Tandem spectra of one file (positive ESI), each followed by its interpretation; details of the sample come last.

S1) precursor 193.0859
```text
67.0551 → 41 "C5H7+"
79.0549 → 71 "C6H7+"
81.0342 → 58 "C5H5O+"
81.0703 → 32 "C6H9+"
91.0547 → 73 "C7H7+"
93.0704 → 30 "C7H9+"
95.0497 → 49 "C6H7O+ loss of C5H6O2"
95.0861 → 34 "C7H11+ loss of C4H2O3"
103.0547 → 77 "C8H7+ loss of C3H6O3"
104.0626 → 47
105.0703 → 623 "C8H9+ loss of C3H4O3"
107.0863 → 37 "C8H11+ loss of C3H2O3"
109.1015 → 33 "C8H13+ loss of C3O3"
115.0545 → 118 "C9H7+ loss of C2H6O3"
118.0416 → 42
119.0859 → 81 "C9H11+ loss of C2H2O3"
132.0568 → 38
133.0285 → 42 "C8H5O2+ loss of C3H8O"
133.0649 → 526 "C9H9O+ loss of C2H4O2"
133.1012 → 110
135.1169 → 32
137.0598 → 29 "C8H9O2+ loss of C3H4O"
147.1170 → 37
161.0598 → 443 "C10H9O2+ loss of CH4O"
175.1483 → 100
178.0261 → 43
178.0625 → 29
193.0860 → 1000 "C11H13O3+ precursor"
```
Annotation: The ion is C11H13O3+. (p = 1.00). Energy setting: 27.5.

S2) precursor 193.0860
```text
67.0551 → 52 "C5H7+"
79.0550 → 113 "C6H7+"
81.0706 → 94 "C6H9+"
91.0548 → 109 "C7H7+"
93.0704 → 177 "C7H9+"
95.0497 → 47 "C6H7O+ loss of C5H6O2"
95.0862 → 80 "C7H11+ loss of C4H2O3"
103.0548 → 78 "C8H7+ loss of C3H6O3"
104.0627 → 46
105.0703 → 703 "C8H9+ loss of C3H4O3"
107.0860 → 259 "C8H11+ loss of C3H2O3"
109.1015 → 43 "C8H13+ loss of C3O3"
115.0545 → 128 "C9H7+ loss of C2H6O3"
118.0415 → 41
119.0858 → 165 "C9H11+ loss of C2H2O3"
123.0809 → 39 "C8H11O+ loss of C3H2O2"
123.1173 → 41
132.0571 → 40
133.0288 → 48 "C8H5O2+ loss of C3H8O"
133.0649 → 599 "C9H9O+ loss of C2H4O2"
133.1013 → 223
135.1169 → 513
137.0964 → 50 "C9H13O+ loss of C2O2"
147.1169 → 56
161.0598 → 467 "C10H9O2+ loss of CH4O"
175.1483 → 255
178.0625 → 42
193.0861 → 1000 "C11H13O3+ precursor"
```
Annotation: The ion is C11H13O3+. (p = 1.00). Energy setting: 27.5.

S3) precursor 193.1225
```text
55.0551 → 82 "C4H7+"
67.0550 → 225 "C5H7+"
79.0549 → 173 "C6H7+"
81.0341 → 1000 "C5H5O+"
81.0705 → 131 "C6H9+"
83.0498 → 54 "C5H7O+"
83.0861 → 130 "C6H11+"
91.0548 → 198 "C7H7+"
93.0704 → 92 "C7H9+"
95.0496 → 400 "C6H7O+ loss of C6H10O"
95.0860 → 63 "C7H11+ loss of C5H6O2"
105.0703 → 186 "C8H9+ loss of C4H8O2"
107.0495 → 85 "C7H7O+ loss of C5H10O"
107.0859 → 56 "C8H11+ loss of C4H6O2"
109.1015 → 54 "C8H13+ loss of C4H4O2"
119.0857 → 151 "C9H11+ loss of C3H6O2"
121.1013 → 48 "C9H13+ loss of C3H4O2"
129.0700 → 74 "C10H9+ loss of C2H8O2"
131.0855 → 76 "C10H11+ loss of C2H6O2"
133.0649 → 95 "C9H9O+ loss of C3H8O"
133.1012 → 132 "C10H13+ loss of C2H4O2"
147.0804 → 47 "C10H11O+ loss of C2H6O"
147.1167 → 72 "C11H15+ loss of CH2O2"
157.1012 → 68 "C12H13+ loss of 2 H2O"
161.0598 → 57
175.1117 → 72 "C12H15O+ loss of H2O"
175.1481 → 107
193.1224 → 143 "C12H17O2+ precursor"
```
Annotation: The ion is C12H17O2+. (p = 1.00). Energy setting: 27.5.

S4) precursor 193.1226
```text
55.0551 → 186 "C4H7+"
67.0551 → 406 "C5H7+"
69.0708 → 159 "C5H9+"
79.0550 → 436 "C6H7+"
81.0342 → 948 "C5H5O+"
81.0706 → 362 "C6H9+"
83.0862 → 154 "C6H11+"
91.0549 → 1000 "C7H7+"
93.0705 → 461 "C7H9+"
95.0498 → 521 "C6H7O+ loss of C6H10O"
95.0862 → 178 "C7H11+ loss of C5H6O2"
105.0704 → 804 "C8H9+ loss of C4H8O2"
107.0860 → 169 "C8H11+ loss of C4H6O2"
109.0654 → 176 "C7H9O+ loss of C5H8O"
109.1016 → 130 "C8H13+ loss of C4H4O2"
119.0859 → 451 "C9H11+ loss of C3H6O2"
129.0701 → 173 "C10H9+ loss of C2H8O2"
131.0858 → 241 "C10H11+ loss of C2H6O2"
133.0650 → 390 "C9H9O+ loss of C3H8O"
133.1014 → 920 "C10H13+ loss of C2H4O2"
135.1170 → 156 "C10H15+ loss of C2H2O2"
147.1170 → 389 "C11H15+ loss of CH2O2"
149.0961 → 234 "C10H13O+ loss of C2H4O"
157.1014 → 279 "C12H13+ loss of 2 H2O"
161.0600 → 281
175.1120 → 401 "C12H15O+ loss of H2O"
175.1483 → 301
193.1224 → 529 "C12H17O2+ precursor"
```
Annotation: The ion is C12H17O2+. (p = 1.00). Energy setting: 27.5.

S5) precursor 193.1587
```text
55.0551 → 83 "C4H7+"
67.0551 → 108 "C5H7+"
69.0707 → 102 "C5H9+"
79.0550 → 149 "C6H7+"
81.0706 → 190 "C6H9+"
91.0548 → 227 "C7H7+"
93.0705 → 198 "C7H9+"
95.0497 → 125 "C6H7O+ loss of C7H14"
95.0861 → 227 "C7H11+ loss of C6H10O"
103.0549 → 105 "C8H7+ loss of C5H14O"
105.0704 → 1000 "C8H9+ loss of C5H12O"
107.0860 → 346 "C8H11+ loss of C5H10O"
109.0654 → 134 "C7H9O+ loss of C6H12"
109.1016 → 261 "C8H13+ loss of C5H8O"
115.0546 → 177
119.0859 → 370 "C9H11+ loss of C4H10O"
121.1015 → 97 "C9H13+ loss of C4H8O"
123.0807 → 123 "C8H11O+ loss of C5H10"
133.0285 → 89
133.0650 → 741
133.1013 → 944 "C10H13+ loss of C3H8O"
135.1170 → 617 "C10H15+ loss of C3H6O"
137.0599 → 80
137.0962 → 101 "C9H13O+ loss of C4H8"
147.1169 → 162 "C11H15+ loss of C2H6O"
161.0599 → 651
175.1483 → 676 "C13H19+ loss of H2O"
193.1589 → 419 "C13H21O+ precursor"
```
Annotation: The ion is C13H21O+. (p = 1.00). Energy setting: 27.5.

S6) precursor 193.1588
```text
55.0551 → 68 "C4H7+"
67.0551 → 139 "C5H7+"
69.0707 → 104 "C5H9+"
79.0549 → 71 "C6H7+"
81.0342 → 148 "C5H5O+"
81.0706 → 124 "C6H9+"
83.0499 → 46 "C5H7O+"
91.0548 → 148 "C7H7+"
93.0704 → 137 "C7H9+"
95.0498 → 100 "C6H7O+ loss of C7H14"
95.0861 → 241 "C7H11+ loss of C6H10O"
105.0703 → 214 "C8H9+ loss of C5H12O"
107.0860 → 144 "C8H11+ loss of C5H10O"
109.1015 → 274 "C8H13+ loss of C5H8O"
119.0858 → 586 "C9H11+ loss of C4H10O"
121.1014 → 78 "C9H13+ loss of C4H8O"
123.0807 → 59 "C8H11O+ loss of C5H10"
133.0650 → 78
133.1013 → 726 "C10H13+ loss of C3H8O"
135.0807 → 55 "C9H11O+ loss of C4H10"
135.1170 → 203 "C10H15+ loss of C3H6O"
137.0963 → 101 "C9H13O+ loss of C4H8"
147.1168 → 182 "C11H15+ loss of C2H6O"
149.1328 → 57 "C11H17+ loss of C2H4O"
151.1483 → 48 "C11H19+ loss of C2H2O"
161.0597 → 47
175.1483 → 1000 "C13H19+ loss of H2O"
193.1590 → 264 "C13H21O+ precursor"
```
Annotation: The ion is C13H21O+. (p = 1.00). Energy setting: 27.5.

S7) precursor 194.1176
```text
56.9657 → 58
67.0550 → 21
69.0343 → 22
79.0550 → 20 "C6H7+"
84.0815 → 20
91.0548 → 120 "C7H7+"
116.0624 → 37
121.0649 → 24 "C8H9O+ loss of C3H7NO"
129.0702 → 24 "C10H9+ loss of CH7NO2"
131.0494 → 33
131.0857 → 575 "C10H11+ loss of CH5NO2"
134.9966 → 26
137.0598 → 45 "C8H9O2+ loss of C3H7N"
141.0702 → 34 "C11H9+ loss of 2 H2O + NH3"
144.0574 → 68
148.0756 → 40
148.9735 → 26
149.0597 → 45 "C9H9O2+ loss of C2H7N"
151.0754 → 24 "C9H11O2+ loss of C2H5N"
159.0806 → 703 "C11H11O+ loss of H2O + NH3"
162.0674 → 20
163.0391 → 29
166.0501 → 28
166.0865 → 23
171.9895 → 20
177.0558 → 27
177.0911 → 1000 "C11H13O2+ loss of NH3"
194.1176 → 538 "C11H16NO2+ precursor"
```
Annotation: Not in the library, but it fragments like Salsolinol (CC1NCCc2cc(O)c(O)cc21) offset by +14.0157 = +CH2. Likely C11H15NO2, observed as [M+H]+. Most simply one more CH2 (methylated form or homolog), position undetermined. The link is tentative. Energy setting: 27.5.

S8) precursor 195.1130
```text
56.9657 → 154
73.0293 → 118 "C3H5O2+"
79.0548 → 137 "C6H7+"
84.0452 → 205 "C4H6NO+"
84.0814 → 283 "C5H10N+"
86.0970 → 134 "C5H12N+"
91.0548 → 189 "C7H7+"
93.0703 → 115 "C7H9+"
100.0248 → 748
105.0703 → 458 "C8H9+ loss of C2H6N2O2"
107.0495 → 139 "C7H7O+ loss of C3H8N2O"
118.0353 → 732
119.0190 → 152
130.0654 → 185 "C9H8N+ loss of CH7NO2"
132.0809 → 299 "C9H10N+ loss of CH5NO2"
133.0649 → 768 "C9H9O+ loss of CH6N2O"
136.0758 → 783 "C8H10NO+ loss of C2H5NO"
145.0278 → 190
148.9737 → 152
149.9719 → 186
160.0757 → 1000 "C10H10NO+ loss of H2O + NH3"
162.0549 → 254
163.0390 → 265
171.9896 → 146
177.0544 → 329
177.1029 → 133 "C10H13N2O+ loss of H2O"
178.0862 → 733 "C10H12NO2+ loss of NH3"
195.1133 → 388 "C10H15N2O2+ precursor"
```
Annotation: The ion is C10H15N2O2+. (p = 0.97). Energy setting: 27.5.

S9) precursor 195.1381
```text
67.0551 → 292 "C5H7+"
69.0708 → 108 "C5H9+"
79.0550 → 1000 "C6H7+"
81.0706 → 504 "C6H9+"
83.0497 → 69 "C5H7O+"
89.0603 → 90
91.0548 → 131 "C7H7+"
93.0704 → 412 "C7H9+"
95.0497 → 89 "C6H7O+"
95.0861 → 132 "C7H11+"
97.0654 → 281 "C6H9O+ loss of C6H10O"
105.0702 → 67 "C8H9+ loss of C4H10O2"
107.0496 → 143 "C7H7O+ loss of C5H12O"
107.0860 → 292 "C8H11+ loss of C4H8O2"
109.0650 → 73 "C7H9O+ loss of C5H10O"
111.0444 → 138 "C6H7O2+ loss of C6H12"
121.1014 → 136 "C9H13+ loss of C3H6O2"
125.0600 → 529 "C7H9O2+ loss of C5H10"
135.0447 → 83
135.1170 → 146 "C10H15+ loss of C2H4O2"
145.0287 → 85
149.1326 → 714 "C11H17+ loss of CH2O2"
149.9718 → 93
159.1167 → 95 "C12H15+ loss of 2 H2O"
163.0391 → 675
177.0546 → 162
177.1274 → 368 "C12H17O+ loss of H2O"
195.1380 → 312 "C12H19O2+ precursor"
```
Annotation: The ion is C12H19O2+. (p = 1.00). Energy setting: 27.5.

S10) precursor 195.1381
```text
55.0551 → 181 "C4H7+"
67.0551 → 765 "C5H7+"
69.0707 → 180 "C5H9+"
79.0549 → 471 "C6H7+"
81.0343 → 160 "C5H5O+"
81.0706 → 1000 "C6H9+"
83.0498 → 166 "C5H7O+"
83.0860 → 114 "C6H11+"
91.0549 → 288 "C7H7+"
93.0705 → 664 "C7H9+"
95.0496 → 123 "C6H7O+"
95.0861 → 423 "C7H11+"
97.0655 → 151 "C6H9O+ loss of C6H10O"
105.0703 → 118 "C8H9+ loss of C4H10O2"
107.0860 → 326 "C8H11+ loss of C4H8O2"
117.0704 → 98 "C9H9+ loss of C3H10O2"
121.1013 → 256 "C9H13+ loss of C3H6O2"
131.0856 → 131 "C10H11+ loss of C2H8O2"
133.1013 → 202 "C10H13+ loss of C2H6O2"
135.1170 → 375 "C10H15+ loss of C2H4O2"
145.0282 → 127
149.1327 → 262 "C11H17+ loss of CH2O2"
149.9720 → 100
159.1169 → 218 "C12H15+ loss of 2 H2O"
163.0391 → 687
177.0550 → 190
177.1275 → 161 "C12H17O+ loss of H2O"
195.1381 → 251 "C12H19O2+ precursor"
```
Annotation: The ion is C12H19O2+. (p = 1.00). Energy setting: 27.5.

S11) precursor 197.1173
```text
67.0551 → 32
70.9587 → 38
79.0549 → 55 "C6H7+"
81.0706 → 83 "C6H9+"
91.0548 → 184 "C7H7+"
93.0704 → 187 "C7H9+"
95.0860 → 50 "C7H11+"
105.0703 → 289 "C8H9+ loss of C3H8O3"
107.0860 → 1000 "C8H11+ loss of C3H6O3"
109.0651 → 40 "C7H9O+ loss of C4H8O2"
109.1014 → 45 "C8H13+ loss of C3H4O3"
119.0859 → 153 "C9H11+ loss of C2H6O3"
121.1014 → 186
123.1170 → 32 "C9H15+ loss of C2H2O3"
131.0856 → 32 "C10H11+ loss of CH6O3"
132.9584 → 36
133.1013 → 602 "C10H13+ loss of CH2O2 + H2O"
137.0599 → 33 "C8H9O2+ loss of C3H8O"
139.0754 → 45
149.0962 → 110
150.9690 → 112
151.1119 → 195 "C10H15O+ loss of CH2O2"
155.9742 → 45
161.0962 → 185 "C11H13O+ loss of 2 H2O"
167.1068 → 333
173.9850 → 112
179.1067 → 442 "C11H15O2+ loss of H2O"
197.1173 → 779 "C11H17O3+ precursor"
```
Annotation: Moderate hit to Loliolide, O=C1C=C2C(C)(C)CC(O)CC2(C)O1; C11H16O3 as [M+H]+. The formula is firmer than the structure. Energy setting: 27.5.

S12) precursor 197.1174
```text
55.0552 → 43
67.0549 → 56
70.9586 → 67
79.0549 → 54 "C6H7+"
81.0706 → 83 "C6H9+"
91.0549 → 140 "C7H7+"
93.0705 → 198 "C7H9+"
95.0497 → 77 "C6H7O+"
105.0703 → 287 "C8H9+ loss of C3H8O3"
107.0860 → 605 "C8H11+ loss of C3H6O3"
109.0653 → 56 "C7H9O+ loss of C4H8O2"
109.1016 → 63 "C8H13+ loss of C3H4O3"
111.9850 → 54
119.0858 → 76 "C9H11+ loss of C2H6O3"
121.0656 → 61 "C8H9O+ loss of C3H8O2"
123.0443 → 37 "C7H7O2+ loss of C4H10O"
129.9951 → 44
132.9583 → 88
133.1014 → 655 "C10H13+ loss of CH2O2 + H2O"
135.1170 → 568 "C10H15+ loss of CH2O3"
137.0960 → 47 "C9H13O+ loss of C2H4O2"
150.9689 → 206
151.1120 → 66 "C10H15O+ loss of CH2O2"
155.9740 → 92
161.0963 → 315 "C11H13O+ loss of 2 H2O"
173.9851 → 184
179.1068 → 1000 "C11H15O2+ loss of H2O"
197.1174 → 937 "C11H17O3+ precursor"
```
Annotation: Level 2: Loliolide | C11H16O3 | [M+H]+ | CC1(C)CC(O)CC2(C)OC(=O)C=C12. Energy setting: 27.5.

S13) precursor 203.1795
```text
55.0551 → 144 "C4H7+"
60.0453 → 96
67.0551 → 174 "C5H7+"
69.0707 → 154 "C5H9+"
79.0550 → 99 "C6H7+"
81.0705 → 320 "C6H9+"
84.0449 → 215
91.0548 → 182 "C7H7+"
93.0705 → 199 "C7H9+"
95.0861 → 403 "C7H11+"
96.0449 → 99
97.0290 → 108
97.1016 → 83 "C7H13+"
105.0704 → 642 "C8H9+ loss of C7H14"
107.0859 → 229 "C8H11+ loss of C7H12"
109.1016 → 335 "C8H13+ loss of C7H10"
114.0553 → 123
119.0859 → 449 "C9H11+ loss of C6H12"
121.1015 → 183 "C9H13+ loss of C6H10"
123.1174 → 118 "C9H15+ loss of C6H8"
125.0965 → 88
126.0552 → 280
133.1013 → 354 "C10H13+ loss of C5H10"
144.0657 → 86
145.1015 → 95 "C11H13+ loss of C4H10"
147.1169 → 758 "C11H15+ loss of C4H8"
161.1325 → 208 "C12H17+ loss of C3H6"
203.1797 → 1000 "C15H23+ precursor"
```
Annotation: The ion is C15H23+. (p = 1.00). Energy setting: 27.5.

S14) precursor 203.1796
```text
55.0550 → 76 "C4H7+"
57.0707 → 82 "C4H9+"
60.0452 → 122
67.0551 → 112 "C5H7+"
68.0503 → 60
69.0707 → 156 "C5H9+"
79.0549 → 85 "C6H7+"
81.0706 → 623 "C6H9+"
84.0451 → 186
91.0549 → 129 "C7H7+"
93.0705 → 220 "C7H9+"
95.0862 → 374 "C7H11+"
96.0449 → 111
97.0289 → 114
105.0704 → 542 "C8H9+ loss of C7H14"
107.0860 → 171 "C8H11+ loss of C7H12"
109.1015 → 308 "C8H13+ loss of C7H10"
114.0553 → 123
119.0859 → 442 "C9H11+ loss of C6H12"
121.1014 → 178 "C9H13+ loss of C6H10"
126.0553 → 254
133.1013 → 448 "C10H13+ loss of C5H10"
145.1008 → 103 "C11H13+ loss of C4H10"
147.1169 → 867 "C11H15+ loss of C4H8"
159.1167 → 71 "C12H15+ loss of C3H8"
161.1327 → 252 "C12H17+ loss of C3H6"
175.1483 → 63 "C13H19+ loss of C2H4"
203.1797 → 1000 "C15H23+ precursor"
```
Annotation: The ion is C15H23+. (p = 1.00). Energy setting: 27.5.

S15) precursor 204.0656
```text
60.0452 → 45
84.0451 → 24
116.0495 → 23
162.0550 → 1000 "C9H8NO2+ loss of C2H2O"
190.0499 → 163 "C10H8NO3+ loss of CH2"
204.0657 → 409 "C11H10NO3+ precursor"
```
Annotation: Likely formula C11H9NO3 ([M+H]+, ion C11H10NO3+). (p = 0.97). Energy setting: 27.5.
Ranked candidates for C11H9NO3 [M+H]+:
  methyl 4-oxo-1H-quinoline-2-carboxylate, COC(=O)c1cc(=O)c2ccccc2[nH]1, p=25%
  none of these, p=75%

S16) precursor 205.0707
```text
53.0394 → 41 "C4H5+"
55.0187 → 50 "C3H3O+"
69.0342 → 97 "C4H5O+"
71.0501 → 42 "C4H7O+"
73.0292 → 39
81.0342 → 223 "C5H5O+"
85.0291 → 68 "C4H5O2+"
91.0548 → 70 "C7H7+"
97.0289 → 1000 "C5H5O2+"
99.0446 → 246 "C5H7O2+"
105.0704 → 80
107.0859 → 53
109.0288 → 921 "C6H5O2+ loss of C2H8O4"
117.0703 → 64
119.0858 → 201
121.0651 → 52
123.0807 → 41
127.0391 → 156 "C6H7O3+ loss of C2H6O3"
131.0858 → 58
137.0596 → 38
139.0390 → 64 "C7H7O3+ loss of CH6O3"
145.0499 → 58 "C6H9O4+ loss of C2H4O2"
145.1012 → 37
149.0235 → 146
159.1169 → 269
177.0912 → 38
177.1276 → 63
187.1120 → 41
```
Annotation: The ion is C8H13O6+. (p = 1.00). Energy setting: 27.5.
Ranked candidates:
  CC(=O)OC(CO)C(O)C(O)C(O)C=O as [M+H-H2O]+, p=15%
  CC(=O)OC1C(O)C2COC(O2)C1O as [M+H]+, p=10%
  CC(=O)OC1C2OCC(O2)C(O)C1O as [M+H]+, p=8%
  (2,4,5,6-tetrahydroxy-1-oxohexan-3-yl) acetate, CC(=O)OC(C(O)C=O)C(O)C(O)CO as [M+H-H2O]+, p=7%
  CC(=O)OCC1OC(O)(CO)C(O)C1O as [M+H-H2O]+, p=6%
  none of these, p=54%

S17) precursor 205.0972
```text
117.0701 → 20 "C9H9+ loss of C2H4N2O2"
118.0654 → 297 "C8H8N+ loss of C3H5NO2"
130.0654 → 30 "C9H8N+ loss of C2H5NO2"
132.0809 → 98 "C9H10N+ loss of C2H3NO2"
142.0654 → 35 "C10H8N+ loss of CH5NO2"
143.0729 → 46
144.0809 → 189 "C10H10N+ loss of CH3NO2"
146.0602 → 1000 "C9H8NO+ loss of C2H5NO"
159.0918 → 99 "C10H11N2+ loss of CH2O2"
170.0603 → 76 "C11H8NO+ loss of H2O + NH3"
188.0707 → 897 "C11H10NO2+ loss of NH3"
```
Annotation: C11H12N2O2, seen as [M+H]+. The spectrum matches Tryptophan, NC(Cc1c[nH]c2ccccc12)C(=O)O (MSI level 2). The spectrum does not separate it from O=C(O)CNCc1c[nH]c2ccccc12. Energy setting: 27.5.

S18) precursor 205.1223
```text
57.0708 → 51 "C4H9+"
69.0342 → 64 "C4H5O+"
81.0341 → 63 "C5H5O+"
85.0291 → 57 "C4H5O2+"
91.0548 → 86 "C7H7+"
93.0703 → 53 "C7H9+"
97.0289 → 175 "C5H5O2+"
99.0448 → 60 "C5H7O2+"
105.0703 → 611 "C8H9+"
109.0287 → 113 "C6H5O2+ loss of C7H12"
117.0703 → 116 "C9H9+ loss of C4H8O2"
119.0858 → 337 "C9H11+ loss of C4H6O2"
121.0650 → 97 "C8H9O+ loss of C5H8O"
127.0391 → 61
131.0859 → 130 "C10H11+ loss of C3H6O2"
133.1011 → 48 "C10H13+ loss of C3H4O2"
144.0934 → 114 "C11H12+•"
145.0648 → 71 "C10H9O+ loss of C3H8O"
145.1013 → 85 "C11H13+ loss of C2H4O2"
149.0235 → 351
149.0598 → 187 "C9H9O2+ loss of C4H8"
159.1169 → 1000 "C12H15+ loss of CH2O2"
161.1329 → 70 "C12H17+ loss of CO2"
163.0752 → 67 "C10H11O2+ loss of C3H6"
163.1121 → 45 "C11H15O+ loss of C2H2O"
177.1274 → 95 "C12H17O+ loss of CO"
187.1118 → 58 "C13H15O+ loss of H2O"
205.1227 → 374 "C13H17O2+ precursor"
```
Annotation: The ion is C13H17O2+. (p = 1.00). Energy setting: 27.5.
Ranked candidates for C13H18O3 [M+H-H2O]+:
  Harzianolide, CC=CC=CCC1=C(CC(C)O)C(=O)OC1, p=9%
  CC12C=CC3(OO1)C(C)(C)CC=CC3(C)O2, p=4%
  none of these, p=87%

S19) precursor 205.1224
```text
69.0343 → 125 "C4H5O+"
69.0707 → 76 "C5H9+"
79.0549 → 65 "C6H7+"
91.0549 → 150 "C7H7+"
93.0705 → 103 "C7H9+"
97.0290 → 63 "C5H5O2+"
105.0703 → 359 "C8H9+"
107.0861 → 95 "C8H11+ loss of C5H6O2"
117.0702 → 136 "C9H9+ loss of C4H8O2"
119.0859 → 551 "C9H11+ loss of C4H6O2"
121.0652 → 93 "C8H9O+ loss of C5H8O"
129.0701 → 81 "C10H9+ loss of C3H8O2"
131.0857 → 185 "C10H11+ loss of C3H6O2"
133.1013 → 184 "C10H13+ loss of C3H4O2"
135.0443 → 53 "C8H7O2+ loss of C5H10"
135.0806 → 111 "C9H11O+ loss of C4H6O"
144.0935 → 180 "C11H12+•"
145.1012 → 108 "C11H13+ loss of C2H4O2"
149.0233 → 153
149.0599 → 124 "C9H9O2+ loss of C4H8"
159.1170 → 1000 "C12H15+ loss of CH2O2"
161.0961 → 104 "C11H13O+ loss of C2H4O"
161.1325 → 211 "C12H17+ loss of CO2"
163.0757 → 66 "C10H11O2+ loss of C3H6"
163.1117 → 92 "C11H15O+ loss of C2H2O"
177.1276 → 119 "C12H17O+ loss of CO"
187.1119 → 328 "C13H15O+ loss of H2O"
205.1224 → 871 "C13H17O2+ precursor"
```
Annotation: The ion is C13H17O2+. (p = 1.00). Energy setting: 27.5.
Ranked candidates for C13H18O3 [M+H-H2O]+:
  Harzianolide, CC=CC=CCC1=C(CC(C)O)C(=O)OC1, p=9%
  CC12C=CC3(OO1)C(C)(C)CC=CC3(C)O2, p=4%
  none of these, p=87%

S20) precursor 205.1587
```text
57.0708 → 50 "C4H9+"
71.0499 → 217 "C4H7O+"
81.0343 → 37 "C5H5O+"
81.0706 → 92 "C6H9+"
85.0290 → 47
91.0549 → 70 "C7H7+"
93.0705 → 102 "C7H9+"
95.0861 → 160 "C7H11+"
97.0290 → 119
105.0703 → 300 "C8H9+"
107.0860 → 95 "C8H11+ loss of C6H10O"
109.0288 → 69
113.0965 → 159 "C7H13O+ loss of C7H8"
117.0704 → 55 "C9H9+ loss of C5H12O"
119.0859 → 124 "C9H11+ loss of C5H10O"
121.1015 → 89 "C9H13+ loss of C5H8O"
127.0392 → 35
131.0857 → 126 "C10H11+ loss of C4H10O"
145.0648 → 43
145.1013 → 223 "C11H13+ loss of C3H8O"
147.1169 → 340 "C11H15+ loss of C3H6O"
149.0235 → 259
159.1169 → 87 "C12H15+ loss of C2H6O"
161.1324 → 46 "C12H17+ loss of C2H4O"
163.1482 → 32 "C12H19+ loss of C2H2O"
177.1272 → 41 "C12H17O+ loss of C2H4"
187.1482 → 355 "C14H19+ loss of H2O"
205.1588 → 1000 "C14H21O+ precursor"
```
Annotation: The ion is C14H21O+. (p = 1.00). Energy setting: 27.5.

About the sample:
Species named by the depositors: Musa balbisiana
Instrument: Q Exactive
Project: Reference metabolome of Musa balbisiana, several tissues, redundant spectra removed
